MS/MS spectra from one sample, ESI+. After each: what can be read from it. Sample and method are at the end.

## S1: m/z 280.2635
(95.0855, 1000) (C7H11+)
(81.0700, 851) (C6H9+)
(245.2264, 742) (C18H29+)
(263.2369, 730) (C18H31O+)
(109.1012, 676) (C8H13+)
(280.2634, 538) (precursor)
(83.0857, 503) (C6H11+)
(97.1012, 376) (C7H13+)
(123.1168, 366) (C9H15+)
(133.1011, 333) (C10H13+)
Annotation: The ion is C18H34NO+. Likely class: Fatty Acyls. It comes off at 632 s.

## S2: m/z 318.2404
(318.2405, 1000) (precursor)
(143.0702, 159)
(129.0545, 158)
(189.0758, 49)
(83.0492, 37) (C5H7O+)
(241.1791, 35)
(282.3153, 32)
(139.0388, 10)
(95.0853, 9) (C7H11+)
(111.0440, 7) (C6H7O2+)
Annotation: The ion is C18H33NNaO2+. Another ion of the same compound would help confirm this. It comes off at 631 s.

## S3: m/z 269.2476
(109.1012, 1000) (C8H13+)
(123.1168, 818) (C9H15+)
(137.1324, 475) (C10H17+)
(95.0856, 430) (C7H11+)
(149.1327, 354)
(191.1794, 323) (C14H23+)
(121.1012, 306) (C9H13+)
(83.0856, 295) (C6H11+)
(111.1168, 280) (C8H15+)
(163.1480, 271)
Annotation: Ion C17H33O2+, likely [M+H]+ of C17H32O2; structure open. It comes off at 633 s.

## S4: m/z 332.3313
(332.3310, 1000) (precursor)
(91.0542, 423) (C7H7+)
(240.2684, 262) (C16H34N+)
(119.0854, 12)
Annotation: Benzyl-dimethyl-tetradecylammonium, CCCCCCCCCCCCCC[N+](C)(C)Cc1ccccc1 or a close isomer (C23H42N, [M]+). Likely class: Benzene and substituted derivatives. It comes off at 628 s.
Ranked candidates for C23H42N [M]+: Benzyl-dimethyl-tetradecylammonium, CCCCCCCCCCCCCC[N+](C)(C)Cc1ccccc1 (0.99); none of these (0.01)

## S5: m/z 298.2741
(141.1273, 1000) (C9H17O+)
(81.0700, 823) (C6H9+)
(97.1012, 717) (C7H13+)
(298.2746, 655) (precursor)
(83.0856, 630) (C6H11+)
(95.0855, 526) (C7H11+)
(123.1167, 524) (C9H15+)
(245.2264, 523) (C18H29+)
(263.2369, 518) (C18H31O+)
(109.1012, 441) (C8H13+)
Annotation: The ion is C18H36NO2+. Likely class: Fatty Acyls. It comes off at 630 s.

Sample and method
Instrument: Q Exactive
Run type: blank
Method: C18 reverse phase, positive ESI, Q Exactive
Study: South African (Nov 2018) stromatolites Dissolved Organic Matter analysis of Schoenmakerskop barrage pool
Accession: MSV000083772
